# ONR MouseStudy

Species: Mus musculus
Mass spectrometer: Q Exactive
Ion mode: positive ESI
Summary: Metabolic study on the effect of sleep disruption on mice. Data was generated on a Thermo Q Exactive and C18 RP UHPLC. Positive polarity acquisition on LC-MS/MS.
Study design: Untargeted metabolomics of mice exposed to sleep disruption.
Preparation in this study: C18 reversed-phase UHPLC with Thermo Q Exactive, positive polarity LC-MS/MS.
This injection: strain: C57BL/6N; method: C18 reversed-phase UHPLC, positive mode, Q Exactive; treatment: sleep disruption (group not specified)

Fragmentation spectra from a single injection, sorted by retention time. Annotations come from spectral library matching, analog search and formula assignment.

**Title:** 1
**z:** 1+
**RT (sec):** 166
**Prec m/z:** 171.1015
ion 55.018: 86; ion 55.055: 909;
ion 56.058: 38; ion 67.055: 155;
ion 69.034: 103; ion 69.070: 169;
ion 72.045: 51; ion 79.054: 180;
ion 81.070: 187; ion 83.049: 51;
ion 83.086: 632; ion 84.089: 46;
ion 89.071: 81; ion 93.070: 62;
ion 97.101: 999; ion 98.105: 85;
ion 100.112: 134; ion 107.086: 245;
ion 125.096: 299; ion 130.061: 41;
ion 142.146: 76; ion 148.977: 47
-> The ion is C9H15O3+. Class: Lactones. (p = 1.00).
Fragment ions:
- 125.096 C8H13O+
- 107.086 C8H11+
- 97.101 C7H13+
- 93.070 C7H9+
- 83.086 C6H11+
- 83.049 C5H7O+
- 81.070 C6H9+
- 79.054 C6H7+
- 69.070 C5H9+
- 69.034 C4H5O+
- 67.055 C5H7+
- 55.055 C4H7+
- 55.018 C3H3O+

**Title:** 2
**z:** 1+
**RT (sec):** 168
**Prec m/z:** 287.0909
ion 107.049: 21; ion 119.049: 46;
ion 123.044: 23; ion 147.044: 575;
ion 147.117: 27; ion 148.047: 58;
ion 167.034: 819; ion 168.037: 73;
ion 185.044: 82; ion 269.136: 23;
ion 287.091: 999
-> [M+H]+, C16H14O5, c1(O)ccc(C2CC(=O)c3c(O)cc(OC)cc3O2)cc1, Sakuranetin [level 2] No standard was run, so an isomer is possible. Compound class: Phenylpropanoids and polyketides / Flavonoids.
Fragment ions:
- 287.091 precursor
- 167.034 C8H7O4+
- 147.044 C9H7O2+
- 123.044 C7H7O2+
- 119.049 C8H7O+
- 107.049 C7H7O+

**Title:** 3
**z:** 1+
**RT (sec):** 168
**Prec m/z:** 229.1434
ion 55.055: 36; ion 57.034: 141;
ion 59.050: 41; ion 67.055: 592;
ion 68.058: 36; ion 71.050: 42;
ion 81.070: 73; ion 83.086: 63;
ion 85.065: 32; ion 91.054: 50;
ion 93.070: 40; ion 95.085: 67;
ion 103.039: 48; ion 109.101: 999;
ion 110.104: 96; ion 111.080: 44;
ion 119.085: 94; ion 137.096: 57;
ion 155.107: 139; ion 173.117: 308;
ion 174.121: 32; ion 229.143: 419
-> Likely formula C12H20O4 ([M+H]+, ion C12H21O4+). (p = 0.96).
Fragment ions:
- 229.143 precursor
- 173.117 C9H17O3+
- 155.107 C9H15O2+
- 137.096 C9H13O+
- 119.085 C9H11+
- 111.080 C7H11O+
- 109.101 C8H13+
- 103.039 C4H7O3+
- 95.085 C7H11+
- 93.070 C7H9+
- 91.054 C7H7+
- 83.086 C6H11+
- 81.070 C6H9+
- 71.050 C4H7O+
- 67.055 C5H7+
- 59.050 C3H7O+
- 57.034 C3H5O+

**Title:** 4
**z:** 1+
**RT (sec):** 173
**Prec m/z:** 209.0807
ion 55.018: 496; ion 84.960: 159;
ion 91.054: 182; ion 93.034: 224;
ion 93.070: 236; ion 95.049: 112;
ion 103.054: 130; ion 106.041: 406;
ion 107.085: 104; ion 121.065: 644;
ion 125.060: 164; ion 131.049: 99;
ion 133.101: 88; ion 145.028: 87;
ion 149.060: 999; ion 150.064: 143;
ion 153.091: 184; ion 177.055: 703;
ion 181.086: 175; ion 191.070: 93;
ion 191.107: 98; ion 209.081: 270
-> The ion is C11H13O4+. (p = 1.00).
Fragment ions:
- 209.081 precursor
- 191.070 C11H11O3+
- 181.086 C10H13O3+
- 177.055 C10H9O3+
- 153.091 C9H13O2+
- 149.060 C9H9O2+
- 145.028 C9H5O2+
- 131.049 C9H7O+
- 125.060 C7H9O2+
- 121.065 C8H9O+
- 107.085 C8H11+
- 106.041 C7H6O+•
- 103.054 C8H7+
- 95.049 C6H7O+
- 93.070 C7H9+
- 93.034 C6H5O+
- 91.054 C7H7+
- 55.018 C3H3O+

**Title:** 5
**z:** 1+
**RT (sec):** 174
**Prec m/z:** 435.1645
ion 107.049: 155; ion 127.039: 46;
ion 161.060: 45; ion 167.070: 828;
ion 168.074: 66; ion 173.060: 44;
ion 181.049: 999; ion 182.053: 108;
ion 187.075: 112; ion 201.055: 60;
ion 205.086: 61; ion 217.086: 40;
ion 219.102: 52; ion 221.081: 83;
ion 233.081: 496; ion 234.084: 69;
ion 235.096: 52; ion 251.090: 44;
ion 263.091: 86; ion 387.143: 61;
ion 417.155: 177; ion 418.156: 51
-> Likely formula C22H26O9 ([M+H]+, ion C22H27O9+). Class: Furanoid lignans. (p = 0.99).
Possible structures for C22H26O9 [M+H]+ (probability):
- 45% Ciwujiatone, COc1cc(C(=O)C2COC(c3cc(OC)c(O)c(OC)c3)C2CO)cc(OC)c1O
- 3% COc1cc(C2OCC3C2COC3(O)c2cc(OC)c(O)c(OC)c2)cc(OC)c1O (in silico)
- 52% none of these
Fragment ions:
- 417.155 C22H25O8+
- 387.143 C21H23O7+
- 263.091 C14H15O5+
- 251.090 C13H15O5+
- 235.096 C13H15O4+
- 233.081 C13H13O4+
- 221.081 C12H13O4+
- 219.102 C13H15O3+
- 217.086 C13H13O3+
- 205.086 C12H13O3+
- 201.055 C12H9O3+
- 187.075 C12H11O2+
- 181.049 C9H9O4+
- 173.060 C11H9O2+
- 167.070 C9H11O3+
- 161.060 C10H9O2+
- 127.039 C6H7O3+
- 107.049 C7H7O+

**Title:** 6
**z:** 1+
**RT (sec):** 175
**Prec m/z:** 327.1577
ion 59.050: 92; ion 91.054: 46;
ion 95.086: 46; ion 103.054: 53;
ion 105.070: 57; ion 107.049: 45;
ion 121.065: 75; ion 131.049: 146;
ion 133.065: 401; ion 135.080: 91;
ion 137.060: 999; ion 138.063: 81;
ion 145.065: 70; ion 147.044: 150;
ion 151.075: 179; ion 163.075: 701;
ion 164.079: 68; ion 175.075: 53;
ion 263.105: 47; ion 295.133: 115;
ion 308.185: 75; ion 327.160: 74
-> The ion is C20H23O4+. (p = 1.00).
Fragment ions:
- 327.160 precursor
- 295.133 C19H19O3+
- 175.075 C11H11O2+
- 163.075 C10H11O2+
- 151.075 C9H11O2+
- 147.044 C9H7O2+
- 145.065 C10H9O+
- 137.060 C8H9O2+
- 135.080 C9H11O+
- 133.065 C9H9O+
- 131.049 C9H7O+
- 121.065 C8H9O+
- 107.049 C7H7O+
- 105.070 C8H9+
- 103.054 C8H7+
- 95.086 C7H11+
- 91.054 C7H7+
- 59.050 C3H7O+

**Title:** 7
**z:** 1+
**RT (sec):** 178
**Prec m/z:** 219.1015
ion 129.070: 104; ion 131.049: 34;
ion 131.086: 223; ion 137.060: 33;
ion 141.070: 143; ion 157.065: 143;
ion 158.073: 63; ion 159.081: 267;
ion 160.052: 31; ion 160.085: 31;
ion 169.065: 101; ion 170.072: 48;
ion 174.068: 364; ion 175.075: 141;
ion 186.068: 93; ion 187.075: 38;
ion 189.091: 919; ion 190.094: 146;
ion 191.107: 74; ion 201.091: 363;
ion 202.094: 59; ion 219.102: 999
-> The ion is C13H15O3+. (p = 1.00).
Fragment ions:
- 219.102 precursor
- 201.091 C13H13O2+
- 191.107 C12H15O2+
- 189.091 C12H13O2+
- 187.075 C12H11O2+
- 186.068 C12H10O2+•
- 175.075 C11H11O2+
- 174.068 C11H10O2+•
- 169.065 C12H9O+
- 159.081 C11H11O+
- 157.065 C11H9O+
- 141.070 C11H9+
- 131.086 C10H11+
- 129.070 C10H9+

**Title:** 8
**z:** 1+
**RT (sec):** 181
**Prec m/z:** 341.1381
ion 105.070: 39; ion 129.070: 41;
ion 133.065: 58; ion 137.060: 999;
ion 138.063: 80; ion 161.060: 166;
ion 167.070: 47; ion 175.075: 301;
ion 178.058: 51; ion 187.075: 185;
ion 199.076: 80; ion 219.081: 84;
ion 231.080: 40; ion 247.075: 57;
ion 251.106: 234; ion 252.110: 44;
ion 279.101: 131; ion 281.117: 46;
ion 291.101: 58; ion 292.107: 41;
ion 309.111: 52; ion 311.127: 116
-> The ion is C20H21O5+. (p = 1.00).
Fragment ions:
- 311.127 C19H19O4+
- 309.111 C19H17O4+
- 291.101 C19H15O3+
- 281.117 C18H17O3+
- 279.101 C18H15O3+
- 251.106 C17H15O2+
- 247.075 C17H11O2+
- 219.081 C16H11O+
- 199.076 C13H11O2+
- 187.075 C12H11O2+
- 175.075 C11H11O2+
- 167.070 C9H11O3+
- 161.060 C10H9O2+
- 137.060 C8H9O2+
- 133.065 C9H9O+
- 129.070 C10H9+

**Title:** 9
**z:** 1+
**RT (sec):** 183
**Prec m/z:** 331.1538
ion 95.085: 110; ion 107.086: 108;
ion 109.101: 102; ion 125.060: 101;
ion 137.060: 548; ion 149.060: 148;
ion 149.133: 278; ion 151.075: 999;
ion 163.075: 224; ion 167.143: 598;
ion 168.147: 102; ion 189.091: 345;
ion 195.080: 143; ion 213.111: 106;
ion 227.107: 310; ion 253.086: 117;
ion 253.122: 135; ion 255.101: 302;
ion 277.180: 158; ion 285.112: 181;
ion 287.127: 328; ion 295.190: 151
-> The ion is C19H23O5+. (p = 1.00).
Fragment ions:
- 287.127 C17H19O4+
- 285.112 C17H17O4+
- 255.101 C16H15O3+
- 253.122 C17H17O2+
- 253.086 C16H13O3+
- 227.107 C15H15O2+
- 213.111 C11H17O4+
- 195.080 C14H11O+
- 189.091 C12H13O2+
- 167.143 C11H19O+
- 163.075 C10H11O2+
- 151.075 C9H11O2+
- 149.133 C11H17+
- 149.060 C9H9O2+
- 137.060 C8H9O2+
- 125.060 C7H9O2+
- 109.101 C8H13+
- 107.086 C8H11+
- 95.085 C7H11+

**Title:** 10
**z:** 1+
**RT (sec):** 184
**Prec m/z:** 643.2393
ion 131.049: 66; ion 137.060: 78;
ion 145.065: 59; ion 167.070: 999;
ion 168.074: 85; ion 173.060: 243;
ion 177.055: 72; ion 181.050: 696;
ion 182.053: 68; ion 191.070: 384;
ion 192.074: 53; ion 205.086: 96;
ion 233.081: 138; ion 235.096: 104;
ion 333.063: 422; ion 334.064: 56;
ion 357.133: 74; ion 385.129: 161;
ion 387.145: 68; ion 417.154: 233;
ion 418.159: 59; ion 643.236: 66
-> The ion is C33H39O13+. Class: Furanoid lignans. (p = 1.00).
Fragment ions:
- 643.236 precursor
- 417.154 C22H25O8+
- 387.145 C21H23O7+
- 385.129 C21H21O7+
- 357.133 C20H21O6+
- 235.096 C13H15O4+
- 233.081 C13H13O4+
- 205.086 C12H13O3+
- 191.070 C11H11O3+
- 181.050 C9H9O4+
- 177.055 C10H9O3+
- 173.060 C11H9O2+
- 167.070 C9H11O3+
- 145.065 C10H9O+
- 137.060 C8H9O2+
- 131.049 C9H7O+

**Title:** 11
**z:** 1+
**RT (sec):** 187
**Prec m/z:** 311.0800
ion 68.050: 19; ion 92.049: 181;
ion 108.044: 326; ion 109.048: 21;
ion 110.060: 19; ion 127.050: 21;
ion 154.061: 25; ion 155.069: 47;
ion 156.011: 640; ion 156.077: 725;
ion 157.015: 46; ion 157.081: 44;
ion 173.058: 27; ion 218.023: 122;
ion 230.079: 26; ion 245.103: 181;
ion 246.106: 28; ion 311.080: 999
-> [M+H]+, C12H14N4O4S, COc1cc(NS(=O)(=O)c2ccc(N)cc2)nc(OC)n1, Sulfadimethoxine [level 2] Ambiguous: Sulfadoxine (COc1ncnc(NS(=O)(=O)c2ccc(N)cc2)c1OC) fits too. Class: Benzene and substituted derivatives.
Fragment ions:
- 311.080 precursor
- 245.103 C12H13N4O2+
- 218.023 C6H8N3O4S+
- 156.077 C6H10N3O2+
- 156.011 C6H6NO2S+
- 154.061 C6H8N3O2+
- 127.050 C5H7N2O2+
- 110.060 C6H8NO+
- 108.044 C6H6NO+
- 92.049 C6H6N+

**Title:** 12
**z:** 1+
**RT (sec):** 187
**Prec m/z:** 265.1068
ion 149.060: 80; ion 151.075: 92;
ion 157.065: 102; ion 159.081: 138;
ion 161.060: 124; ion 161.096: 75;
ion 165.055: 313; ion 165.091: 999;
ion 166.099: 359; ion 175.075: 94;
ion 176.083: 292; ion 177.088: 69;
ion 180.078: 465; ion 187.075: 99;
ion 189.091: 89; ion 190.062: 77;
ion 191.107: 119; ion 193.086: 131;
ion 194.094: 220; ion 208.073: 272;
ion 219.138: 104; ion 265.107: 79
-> The ion is C14H17O5+. (p = 0.93).
Fragment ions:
- 265.107 precursor
- 208.073 C11H12O4+•
- 194.094 C11H14O3+•
- 193.086 C11H13O3+
- 191.107 C12H15O2+
- 189.091 C12H13O2+
- 187.075 C12H11O2+
- 180.078 C10H12O3+•
- 176.083 C11H12O2+•
- 175.075 C11H11O2+
- 166.099 C10H14O2+•
- 165.091 C10H13O2+
- 165.055 C9H9O3+
- 161.096 C11H13O+
- 161.060 C10H9O2+
- 159.081 C11H11O+
- 157.065 C11H9O+
- 151.075 C9H11O2+
- 149.060 C9H9O2+

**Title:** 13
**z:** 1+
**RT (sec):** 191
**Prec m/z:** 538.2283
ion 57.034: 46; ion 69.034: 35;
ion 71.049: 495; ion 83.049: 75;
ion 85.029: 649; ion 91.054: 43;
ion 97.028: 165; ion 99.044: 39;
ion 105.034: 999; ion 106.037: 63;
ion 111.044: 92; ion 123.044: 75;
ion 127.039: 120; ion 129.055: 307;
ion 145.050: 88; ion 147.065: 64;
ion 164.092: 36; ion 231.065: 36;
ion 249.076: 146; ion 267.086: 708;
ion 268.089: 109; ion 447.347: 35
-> Likely formula C26H32O11 ([M+NH4]+, ion C26H36NO11+). (p = 0.99).
Fragment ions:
- 267.086 C13H15O6+
- 249.076 C13H13O5+
- 147.065 C6H11O4+
- 145.050 C6H9O4+
- 129.055 C6H9O3+
- 127.039 C6H7O3+
- 123.044 C7H7O2+
- 111.044 C6H7O2+
- 105.034 C7H5O+
- 97.028 C5H5O2+
- 91.054 C7H7+
- 85.029 C4H5O2+
- 83.049 C5H7O+
- 71.049 C4H7O+
- 57.034 C3H5O+

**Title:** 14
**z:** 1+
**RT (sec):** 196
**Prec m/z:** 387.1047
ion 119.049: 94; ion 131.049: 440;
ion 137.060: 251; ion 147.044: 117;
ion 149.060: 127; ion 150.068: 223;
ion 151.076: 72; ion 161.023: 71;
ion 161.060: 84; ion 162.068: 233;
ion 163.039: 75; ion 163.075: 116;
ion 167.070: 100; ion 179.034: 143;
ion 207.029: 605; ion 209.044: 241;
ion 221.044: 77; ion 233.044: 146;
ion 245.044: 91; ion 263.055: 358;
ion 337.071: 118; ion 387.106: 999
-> [M+H]+ of C20H18O8: Cleomiscosin A, COc1cc(C2Oc3c(OC)cc4ccc(=O)oc4c3OC2CO)ccc1O, or an isomer much like it. Class: Coumarinolignans. (p = 0.92).
Possible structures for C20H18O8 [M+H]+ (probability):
- 13% Cleomiscosin B, COc1cc(C2Oc3c(c(OC)cc4ccc(=O)oc34)OC2CO)ccc1O
- 12% Cleomiscosin A, COc1cc(C2Oc3c(OC)cc4ccc(=O)oc4c3OC2CO)ccc1O
- 75% none of these
Fragment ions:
- 387.106 precursor
- 337.071 C19H13O6+
- 263.055 C13H11O6+
- 245.044 C13H9O5+
- 233.044 C12H9O5+
- 221.044 C11H9O5+
- 209.044 C10H9O5+
- 207.029 C10H7O5+
- 179.034 C9H7O4+
- 167.070 C9H11O3+
- 163.075 C10H11O2+
- 163.039 C9H7O3+
- 162.068 C10H10O2+•
- 161.060 C10H9O2+
- 161.023 C9H5O3+
- 151.076 C9H11O2+
- 150.068 C9H10O2+•
- 149.060 C9H9O2+
- 147.044 C9H7O2+
- 137.060 C8H9O2+
- 131.049 C9H7O+
- 119.049 C8H7O+

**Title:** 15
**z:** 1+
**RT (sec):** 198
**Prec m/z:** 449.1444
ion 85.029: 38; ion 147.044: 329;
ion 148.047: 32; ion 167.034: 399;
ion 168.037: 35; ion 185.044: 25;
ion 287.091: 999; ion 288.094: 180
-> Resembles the [M+H]+ spectrum of naringenin-7-O-glucoside (O=C1CC(c2ccc(O)cc2)Oc2cc(OC3OC(CO)C(O)C(O)C3O)cc(O)c21, m/z 435.1286); the precursor differs by +CH2. 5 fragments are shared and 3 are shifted. That gives C22H24O10 ([M+H]+). Suggests one more CH2 (methylated form or homolog). The formula is firmer than the structure.
Fragment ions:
- 287.091 C16H15O5+
- 185.044 C8H9O5+
- 167.034 C8H7O4+
- 147.044 C9H7O2+
- 85.029 C4H5O2+

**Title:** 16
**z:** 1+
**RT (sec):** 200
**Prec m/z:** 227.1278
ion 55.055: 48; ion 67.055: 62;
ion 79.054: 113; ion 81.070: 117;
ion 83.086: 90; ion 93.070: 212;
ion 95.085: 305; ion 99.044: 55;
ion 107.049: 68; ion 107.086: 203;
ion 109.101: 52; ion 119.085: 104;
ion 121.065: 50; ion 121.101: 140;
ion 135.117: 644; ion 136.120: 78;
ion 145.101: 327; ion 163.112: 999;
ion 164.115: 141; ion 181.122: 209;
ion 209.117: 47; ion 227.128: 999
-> The ion is C12H19O4+. (p = 1.00).
Fragment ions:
- 227.128 precursor
- 209.117 C12H17O3+
- 181.122 C11H17O2+
- 163.112 C11H15O+
- 145.101 C11H13+
- 135.117 C10H15+
- 121.101 C9H13+
- 121.065 C8H9O+
- 119.085 C9H11+
- 109.101 C8H13+
- 107.086 C8H11+
- 107.049 C7H7O+
- 99.044 C5H7O2+
- 95.085 C7H11+
- 93.070 C7H9+
- 83.086 C6H11+
- 81.070 C6H9+
- 79.054 C6H7+
- 67.055 C5H7+
- 55.055 C4H7+

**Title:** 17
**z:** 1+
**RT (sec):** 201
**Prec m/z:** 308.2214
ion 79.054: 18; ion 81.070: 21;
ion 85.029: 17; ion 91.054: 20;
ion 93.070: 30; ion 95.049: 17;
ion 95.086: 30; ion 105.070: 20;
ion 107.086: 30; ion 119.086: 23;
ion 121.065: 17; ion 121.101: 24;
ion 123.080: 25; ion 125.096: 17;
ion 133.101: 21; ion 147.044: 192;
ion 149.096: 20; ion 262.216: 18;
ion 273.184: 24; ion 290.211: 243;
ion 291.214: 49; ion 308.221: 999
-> The ion is C18H30NO3+. (p = 0.99).
Fragment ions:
- 308.221 precursor
- 290.211 C18H28NO2+
- 273.184 C18H25O2+
- 262.216 C17H28NO+
- 149.096 C10H13O+
- 147.044 C9H7O2+
- 133.101 C10H13+
- 125.096 C8H13O+
- 123.080 C8H11O+
- 121.101 C9H13+
- 121.065 C8H9O+
- 119.086 C9H11+
- 107.086 C8H11+
- 105.070 C8H9+
- 95.086 C7H11+
- 95.049 C6H7O+
- 93.070 C7H9+
- 91.054 C7H7+
- 85.029 C4H5O2+
- 81.070 C6H9+
- 79.054 C6H7+

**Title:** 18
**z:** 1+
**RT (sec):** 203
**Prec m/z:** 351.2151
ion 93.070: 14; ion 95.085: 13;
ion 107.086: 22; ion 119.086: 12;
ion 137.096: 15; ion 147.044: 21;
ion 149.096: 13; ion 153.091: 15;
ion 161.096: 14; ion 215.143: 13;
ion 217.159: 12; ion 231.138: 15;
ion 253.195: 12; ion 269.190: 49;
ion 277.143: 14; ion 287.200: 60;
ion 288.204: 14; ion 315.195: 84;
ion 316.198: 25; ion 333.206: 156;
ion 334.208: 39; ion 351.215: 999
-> The ion is C20H31O5+. (p = 0.92).
Fragment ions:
- 351.215 precursor
- 333.206 C20H29O4+
- 315.195 C20H27O3+
- 287.200 C19H27O2+
- 277.143 C16H21O4+
- 269.190 C19H25O+
- 253.195 C19H25+
- 231.138 C15H19O2+
- 217.159 C15H21O+
- 215.143 C15H19O+
- 161.096 C11H13O+
- 153.091 C9H13O2+
- 149.096 C10H13O+
- 147.044 C9H7O2+
- 137.096 C9H13O+
- 119.086 C9H11+
- 107.086 C8H11+
- 95.085 C7H11+
- 93.070 C7H9+

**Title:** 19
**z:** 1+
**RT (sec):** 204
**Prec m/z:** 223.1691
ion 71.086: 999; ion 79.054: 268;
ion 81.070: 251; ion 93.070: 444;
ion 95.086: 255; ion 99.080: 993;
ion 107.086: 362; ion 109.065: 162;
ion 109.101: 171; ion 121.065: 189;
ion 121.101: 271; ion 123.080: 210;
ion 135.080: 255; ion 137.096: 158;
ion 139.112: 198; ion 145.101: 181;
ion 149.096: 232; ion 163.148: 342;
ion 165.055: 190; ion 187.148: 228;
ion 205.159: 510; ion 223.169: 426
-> The ion is C14H23O2+. (p = 0.99).
Fragment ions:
- 223.169 precursor
- 205.159 C14H21O+
- 187.148 C14H19+
- 163.148 C12H19+
- 149.096 C10H13O+
- 145.101 C11H13+
- 139.112 C9H15O+
- 137.096 C9H13O+
- 135.080 C9H11O+
- 123.080 C8H11O+
- 121.101 C9H13+
- 121.065 C8H9O+
- 109.101 C8H13+
- 109.065 C7H9O+
- 107.086 C8H11+
- 99.080 C6H11O+
- 95.086 C7H11+
- 93.070 C7H9+
- 81.070 C6H9+
- 79.054 C6H7+
- 71.086 C5H11+

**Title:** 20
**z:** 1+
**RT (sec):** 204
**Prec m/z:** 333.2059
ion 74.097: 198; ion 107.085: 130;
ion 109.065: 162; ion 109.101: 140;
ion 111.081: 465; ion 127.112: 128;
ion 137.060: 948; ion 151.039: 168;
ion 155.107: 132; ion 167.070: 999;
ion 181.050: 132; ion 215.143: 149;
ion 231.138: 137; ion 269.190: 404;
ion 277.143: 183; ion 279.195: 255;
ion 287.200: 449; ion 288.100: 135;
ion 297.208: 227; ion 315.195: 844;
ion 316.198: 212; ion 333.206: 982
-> The ion is C20H29O4+. (p = 1.00).
Fragment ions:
- 333.206 precursor
- 315.195 C20H27O3+
- 287.200 C19H27O2+
- 279.195 C17H27O3+
- 277.143 C16H21O4+
- 269.190 C19H25O+
- 231.138 C15H19O2+
- 215.143 C15H19O+
- 181.050 C9H9O4+
- 167.070 C9H11O3+
- 155.107 C9H15O2+
- 151.039 C8H7O3+
- 137.060 C8H9O2+
- 127.112 C8H15O+
- 111.081 C7H11O+
- 109.101 C8H13+
- 109.065 C7H9O+
- 107.085 C8H11+
